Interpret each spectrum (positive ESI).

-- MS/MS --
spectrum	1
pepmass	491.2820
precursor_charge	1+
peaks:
70.065:25 C4H8N+
72.081:3
136.075:23 C8H10NO+
169.133:2
229.154:100 C11H21N2O3+
230.157:12
235.143:5 C13H19N2O2+
245.127:5 C14H17N2O2+
263.138:3
491.284:3 precursor
ID: Ion formula C25H39N4O6+; adduct and structure open. Confidence 0.99. It comes off at 4.8 min.

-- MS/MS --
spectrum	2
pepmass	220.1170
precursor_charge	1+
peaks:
125.045:10 C4H5N4O+
136.062:7 C5H6N5+
146.059:8
152.056:100 C5H6N5O+
153.058:7
164.056:82 C6H6N5O+
165.059:6
174.054:5
220.119:46 precursor
ID: Ion formula C10H14N5O+; adduct and structure open. Confidence 1.00. It comes off at 4.8 min.

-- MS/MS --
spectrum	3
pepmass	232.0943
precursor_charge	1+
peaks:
97.029:100 C5H5O2+
117.057:15 C8H7N+•
118.065:27 C8H8N+
144.081:9 C10H10N+
168.081:11 C12H10N+
170.096:8 C12H12N+
172.075:8 C11H10NO+
186.091:29 C12H12NO+
214.086:35 C13H12NO2+
215.090:8
ID: C13H14NO3+; most likely C13H13NO3 as [M+H]+. No structure assigned. Confidence 0.96. It comes off at 5.0 min.

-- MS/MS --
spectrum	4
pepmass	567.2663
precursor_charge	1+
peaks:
125.073:2
130.065:68 C9H8N+
131.068:5
132.082:3
170.060:6 C11H8NO+
284.139:100 C16H18N3O2+
285.142:14
ID: Ion formula C32H35N6O4+; adduct and structure open. Class: Carboxylic acids and derivatives. Confidence 1.00. It comes off at 5.0 min.

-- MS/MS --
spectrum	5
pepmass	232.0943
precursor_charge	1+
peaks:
97.028:100 C5H5O2+
117.057:13 C8H7N+•
118.065:21 C8H8N+
144.080:8 C10H10N+
168.080:6 C12H10N+
170.096:8 C12H12N+
172.075:9 C11H10NO+
186.091:26 C12H12NO+
214.086:30 C13H12NO2+
232.097:7 precursor
ID: C13H14NO3+; most likely C13H13NO3 as [M+H]+. No structure assigned. Confidence 0.97. It comes off at 5.0 min.

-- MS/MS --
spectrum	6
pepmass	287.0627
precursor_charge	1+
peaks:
78.034:9 C5H4N+
106.029:13 C6H4NO+
120.044:8 C7H6NO+
121.028:23 C7H5O2+
130.065:100 C9H8N+
131.068:16
183.055:28 C11H7N2O+
197.072:22
269.055:83 C14H9N2O4+
270.059:14
ID: C14H11N2O5+; most likely C14H10N2O5 as [M+H]+. No structure assigned. Confidence 0.97. It comes off at 5.1 min.
Ranked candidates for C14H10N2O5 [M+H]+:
  O=C(O)c1ccc(NC(=O)c2ccc(C(=O)O)nc2)cc1 (in silico), p=0.07
  O=C(O)c1ccc(NC(=O)c2ccnc(C(=O)O)c2)cc1 (in silico), p=0.03
  not listed, p=0.90

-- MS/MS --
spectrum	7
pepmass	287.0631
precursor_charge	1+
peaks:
78.034:10 C5H4N+
106.029:13 C6H4NO+
120.044:10 C7H6NO+
121.028:18 C7H5O2+
130.065:90 C9H8N+
131.068:12
183.055:28 C11H7N2O+
197.071:25 C12H9N2O+
269.055:100 C14H9N2O4+
270.058:20
ID: C14H11N2O5+; most likely C14H10N2O5 as [M+H]+. No structure assigned. Confidence 0.97. It comes off at 5.1 min.
Ranked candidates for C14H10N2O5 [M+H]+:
  O=C(O)c1ccc(NC(=O)c2ccc(C(=O)O)nc2)cc1 (in silico), p=0.07
  O=C(O)c1ccc(NC(=O)c2ccnc(C(=O)O)c2)cc1 (in silico), p=0.03
  not listed, p=0.90

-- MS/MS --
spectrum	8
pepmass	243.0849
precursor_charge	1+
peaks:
70.065:8
120.081:23
130.064:9 C9H8N+
145.075:12 C9H9N2+
154.073:13
170.070:20 C10H8N3+
172.087:61 C10H10N3+
198.066:63 C11H8N3O+
216.077:15 C11H10N3O2+
243.087:100 precursor
ID: Best structure, with high confidence: lumichrome, Cc1cc2nc3[nH]c(=O)[nH]c(=O)c3nc2cc1C (C12H10N4O2, [M+H]+). Class: Pteridines and derivatives. Confidence 0.91. It comes off at 5.1 min.
Ranked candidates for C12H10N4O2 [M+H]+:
  lumichrome, Cc1cc2nc3[nH]c(=O)[nH]c(=O)c3nc2cc1C, p=0.91
  not listed, p=0.09

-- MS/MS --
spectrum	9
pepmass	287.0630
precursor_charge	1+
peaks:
78.034:10 C5H4N+
106.029:12 C6H4NO+
120.045:10 C7H6NO+
121.028:28 C7H5O2+
130.065:93 C9H8N+
131.068:10
183.055:30 C11H7N2O+
197.070:25 C12H9N2O+
269.055:100 C14H9N2O4+
270.059:15
ID: C14H11N2O5+; most likely C14H10N2O5 as [M+H]+. No structure assigned. Confidence 0.97. It comes off at 5.1 min.
Ranked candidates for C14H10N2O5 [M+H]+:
  O=C(O)c1ccc(NC(=O)c2ccc(C(=O)O)nc2)cc1 (in silico), p=0.07
  O=C(O)c1ccc(NC(=O)c2ccnc(C(=O)O)c2)cc1 (in silico), p=0.03
  not listed, p=0.90

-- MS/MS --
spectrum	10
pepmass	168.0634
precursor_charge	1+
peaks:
80.049:4 C5H6N+
94.065:5 C6H8N+
122.060:13 C7H8NO+
126.055:25 C6H8NO2+
150.055:20 C8H8NO2+
168.065:100 precursor
ID: C8H10NO3+; most likely C8H9NO3 as [M+H]+. No structure assigned. Confidence 0.99. It comes off at 5.2 min.

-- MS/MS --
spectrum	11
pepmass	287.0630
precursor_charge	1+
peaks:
78.034:9 C5H4N+
106.029:9 C6H4NO+
120.045:10 C7H6NO+
121.029:22 C7H5O2+
130.065:82 C9H8N+
131.068:8
183.055:28 C11H7N2O+
197.070:26 C12H9N2O+
269.055:100 C14H9N2O4+
270.060:16
ID: C14H11N2O5+; most likely C14H10N2O5 as [M+H]+. No structure assigned. Confidence 0.97. It comes off at 5.2 min.
Ranked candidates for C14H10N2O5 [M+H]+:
  O=C(O)c1ccc(NC(=O)c2ccc(C(=O)O)nc2)cc1 (in silico), p=0.07
  O=C(O)c1ccc(NC(=O)c2ccnc(C(=O)O)c2)cc1 (in silico), p=0.03
  not listed, p=0.90

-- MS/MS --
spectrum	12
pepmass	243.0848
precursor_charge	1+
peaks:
120.081:8
145.076:12 C9H9N2+
154.072:7
170.069:16
172.086:44 C10H10N3+
173.089:5
198.065:44 C11H8N3O+
199.069:6
216.076:10 C11H10N3O2+
243.087:100 precursor
ID: Best structure, with high confidence: lumichrome, Cc1cc2nc3[nH]c(=O)[nH]c(=O)c3nc2cc1C (C12H10N4O2, [M+H]+). Class: Pteridines and derivatives. Confidence 0.92. It comes off at 5.2 min.
Ranked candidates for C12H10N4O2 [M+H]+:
  lumichrome, Cc1cc2nc3[nH]c(=O)[nH]c(=O)c3nc2cc1C, p=0.92
  not listed, p=0.08

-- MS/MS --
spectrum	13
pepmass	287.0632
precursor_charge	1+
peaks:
78.034:11 C5H4N+
106.028:12 C6H4NO+
120.044:11 C7H6NO+
121.028:19 C7H5O2+
130.065:83 C9H8N+
131.068:13
183.055:31 C11H7N2O+
197.070:27 C12H9N2O+
269.055:100 C14H9N2O4+
270.059:16
ID: C14H11N2O5+; most likely C14H10N2O5 as [M+H]+. No structure assigned. Confidence 0.97. It comes off at 5.2 min.
Ranked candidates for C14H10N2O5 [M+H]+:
  O=C(O)c1ccc(NC(=O)c2ccc(C(=O)O)nc2)cc1 (in silico), p=0.07
  O=C(O)c1ccc(NC(=O)c2ccnc(C(=O)O)c2)cc1 (in silico), p=0.03
  not listed, p=0.90

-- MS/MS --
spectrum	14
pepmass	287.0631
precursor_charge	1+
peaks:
78.034:8 C5H4N+
106.029:9 C6H4NO+
120.044:7 C7H6NO+
121.028:25 C7H5O2+
130.065:100 C9H8N+
131.068:11
183.055:22 C11H7N2O+
197.071:18 C12H9N2O+
269.056:85 C14H9N2O4+
270.058:15
ID: C14H11N2O5+; most likely C14H10N2O5 as [M+H]+. No structure assigned. Confidence 0.97. It comes off at 5.3 min.
Ranked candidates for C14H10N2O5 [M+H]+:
  O=C(O)c1ccc(NC(=O)c2ccc(C(=O)O)nc2)cc1 (in silico), p=0.07
  O=C(O)c1ccc(NC(=O)c2ccnc(C(=O)O)c2)cc1 (in silico), p=0.03
  not listed, p=0.90

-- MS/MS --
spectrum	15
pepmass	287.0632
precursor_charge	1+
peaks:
78.034:6 C5H4N+
106.029:8 C6H4NO+
120.044:7 C7H6NO+
121.028:14 C7H5O2+
130.065:100 C9H8N+
131.068:9
183.055:16 C11H7N2O+
197.071:17 C12H9N2O+
269.056:59 C14H9N2O4+
270.059:11
ID: C14H11N2O5+; most likely C14H10N2O5 as [M+H]+. No structure assigned. Confidence 0.97. It comes off at 5.3 min.
Ranked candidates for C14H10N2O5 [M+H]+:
  O=C(O)c1ccc(NC(=O)c2ccc(C(=O)O)nc2)cc1 (in silico), p=0.07
  O=C(O)c1ccc(NC(=O)c2ccnc(C(=O)O)c2)cc1 (in silico), p=0.03
  not listed, p=0.90

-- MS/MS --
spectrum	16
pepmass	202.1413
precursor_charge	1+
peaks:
86.097:100 C5H12N+
87.100:5
95.060:7
123.055:7
132.102:90 C6H14NO2+
133.105:6
144.080:18
156.138:20 C9H18NO+
ID: C10H20NO3+; most likely C10H19NO3 as [M+H]+. No structure assigned. Class: Carboxylic acids and derivatives. Confidence 0.97. It comes off at 5.3 min.

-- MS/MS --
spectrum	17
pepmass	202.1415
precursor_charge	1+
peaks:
86.096:100 C5H12N+
87.100:5
95.060:12
123.055:6
132.101:62 C6H14NO2+
133.105:4
144.080:19
156.138:14 C9H18NO+
ID: C10H20NO3+; most likely C10H19NO3 as [M+H]+. No structure assigned. Class: Carboxylic acids and derivatives. Confidence 0.97. It comes off at 5.3 min.

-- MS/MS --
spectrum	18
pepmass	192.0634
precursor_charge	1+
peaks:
94.065:16 C6H8N+
104.049:10 C7H6N+
120.044:9 C7H6NO+
128.049:9 C9H6N+
132.044:17 C8H6NO+
146.059:100 C9H8NO+
147.062:11
150.055:13 C8H8NO2+
174.055:16 C10H8NO2+
192.064:15 precursor
ID: C10H10NO3+; most likely C10H9NO3 as [M+H]+. No structure assigned. Confidence 0.86. It comes off at 5.3 min.

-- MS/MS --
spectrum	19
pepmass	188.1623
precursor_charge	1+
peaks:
86.097:100 C5H12N+
87.100:5
91.054:6 C7H7+
119.049:5
188.164:12 precursor
ID: C10H22NO2+; most likely C10H21NO2 as [M+H]+. No structure assigned. Confidence 0.98. It comes off at 5.4 min.

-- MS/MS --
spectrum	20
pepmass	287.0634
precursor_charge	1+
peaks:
78.034:10 C5H4N+
106.029:12 C6H4NO+
120.044:12 C7H6NO+
121.028:26 C7H5O2+
130.065:8 C9H8N+
155.060:6 C10H7N2+
183.054:29 C11H7N2O+
197.070:28 C12H9N2O+
269.055:100 C14H9N2O4+
270.058:15
ID: C14H11N2O5+; most likely C14H10N2O5 as [M+H]+. No structure assigned. Class: Benzene and substituted derivatives. Confidence 0.88. It comes off at 5.5 min.

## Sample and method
Sample origin: Burkholderia
Instrument: impact
Preparation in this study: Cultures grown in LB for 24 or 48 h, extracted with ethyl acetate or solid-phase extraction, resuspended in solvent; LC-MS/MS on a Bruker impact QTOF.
Medium: LB
Time: 48 h
Extract: ethyl acetate
Title: Burkholderia trimethoprim LB
Tags: Burkholderia, Trimethoprim
